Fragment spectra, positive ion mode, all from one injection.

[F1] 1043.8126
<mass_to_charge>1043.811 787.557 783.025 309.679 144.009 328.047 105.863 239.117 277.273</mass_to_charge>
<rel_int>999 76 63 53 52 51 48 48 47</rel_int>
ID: Unknown.

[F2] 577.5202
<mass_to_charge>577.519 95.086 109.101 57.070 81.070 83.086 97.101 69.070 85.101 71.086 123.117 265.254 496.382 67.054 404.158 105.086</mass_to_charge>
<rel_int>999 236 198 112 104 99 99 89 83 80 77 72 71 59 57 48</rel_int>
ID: Ion formula C37H69O4+; adduct and structure open.
Assigned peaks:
  57.070 C4H9+
  67.054 C5H7+
  69.070 C5H9+
  71.086 C5H11+
  81.070 C6H9+
  83.086 C6H11+
  85.101 C6H13+
  95.086 C7H11+
  97.101 C7H13+
  109.101 C8H13+
  123.117 C9H15+
  265.254 C18H33O+
  577.519 C37H69O4+ (precursor)

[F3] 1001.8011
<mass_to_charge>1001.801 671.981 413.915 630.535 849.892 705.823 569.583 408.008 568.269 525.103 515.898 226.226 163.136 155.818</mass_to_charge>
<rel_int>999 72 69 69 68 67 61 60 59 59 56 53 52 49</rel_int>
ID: Unassigned.

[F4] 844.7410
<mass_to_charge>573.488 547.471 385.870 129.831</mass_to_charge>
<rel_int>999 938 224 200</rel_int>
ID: Ion formula probably C53H98NO6+.
Assigned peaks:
  547.471 C35H63O4+
  573.488 C37H65O4+

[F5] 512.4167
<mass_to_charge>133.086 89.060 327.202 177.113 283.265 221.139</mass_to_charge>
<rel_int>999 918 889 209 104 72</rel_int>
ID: C26H58NO8+; most likely C26H54O8 as [M+NH4]+. No structure assigned.
Assigned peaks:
  89.060 C4H9O2+
  133.086 C6H13O3+
  177.113 C8H17O4+
  221.139 C10H21O5+
  327.202 C14H31O8+
Structure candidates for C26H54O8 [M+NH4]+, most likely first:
  Dodecylheptaglycol, CCCCCCCCCCCCOCCOCCOCCOCCOCCOCCOCCO (0.30)
  CCCCCCCCCCC(C)OCCOCCOCCOCCOCCOCCOCCO (in silico) (0.05)
  none of these (0.65)

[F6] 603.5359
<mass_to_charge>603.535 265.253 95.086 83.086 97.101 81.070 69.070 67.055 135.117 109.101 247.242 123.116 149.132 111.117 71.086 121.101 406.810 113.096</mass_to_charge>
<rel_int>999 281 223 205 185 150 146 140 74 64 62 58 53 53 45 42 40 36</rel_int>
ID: C39H71O4+; most likely C39H72O5 as [M+H-H2O]+. No structure assigned.
Assigned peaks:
  67.055 C5H7+
  69.070 C5H9+
  71.086 C5H11+
  81.070 C6H9+
  83.086 C6H11+
  95.086 C7H11+
  97.101 C7H13+
  109.101 C8H13+
  111.117 C8H15+
  113.096 C7H13O+
  121.101 C9H13+
  123.116 C9H15+
  135.117 C10H15+
  149.132 C11H17+
  247.242 C18H31+
  265.253 C18H33O+
  603.535 C39H71O4+ (precursor)

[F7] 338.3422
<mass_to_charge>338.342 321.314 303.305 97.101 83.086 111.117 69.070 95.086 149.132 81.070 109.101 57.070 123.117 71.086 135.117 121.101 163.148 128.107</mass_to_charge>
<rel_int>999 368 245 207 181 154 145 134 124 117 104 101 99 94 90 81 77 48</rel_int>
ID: Lipid FA 22:1 amide (C22H43NO, [M+H]+), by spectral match. The chain is known only by its carbons and double bonds.
Assigned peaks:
  57.070 C4H9+
  69.070 C5H9+
  71.086 C5H11+
  81.070 C6H9+
  83.086 C6H11+
  95.086 C7H11+
  97.101 C7H13+
  109.101 C8H13+
  111.117 C8H15+
  121.101 C9H13+
  123.117 C9H15+
  128.107 C7H14NO+
  135.117 C10H15+
  149.132 C11H17+
  163.148 C12H19+
  303.305 C22H39+ (H2O + NH3 lost)
  321.314 C22H41O+ (NH3 lost)
  338.342 C22H44NO+ (precursor)

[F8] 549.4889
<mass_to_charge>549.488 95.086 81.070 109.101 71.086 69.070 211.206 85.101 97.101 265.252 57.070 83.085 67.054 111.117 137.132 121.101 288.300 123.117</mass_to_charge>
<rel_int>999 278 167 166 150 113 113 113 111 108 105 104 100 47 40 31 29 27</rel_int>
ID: Ion formula C35H65O4+; adduct and structure open.
Assigned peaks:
  57.070 C4H9+
  67.054 C5H7+
  69.070 C5H9+
  71.086 C5H11+
  81.070 C6H9+
  83.085 C6H11+
  85.101 C6H13+
  95.086 C7H11+
  97.101 C7H13+
  109.101 C8H13+
  111.117 C8H15+
  121.101 C9H13+
  123.117 C9H15+
  137.132 C10H17+
  211.206 C14H27O+
  265.252 C18H33O+
  549.488 C35H65O4+ (precursor)

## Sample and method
Species: Homo sapiens
MS platform: Thermo Q Exactive Orbitrap
This injection: method: positive polarity, reversed-phase C18; strain: LNCaP AI; extract: butanol-methanol (1:1); material: LNCaP AI cells; chromatography: Reversed phase; Acquity CSH C18 (100 x 2.1mm, 1.7um)
Project: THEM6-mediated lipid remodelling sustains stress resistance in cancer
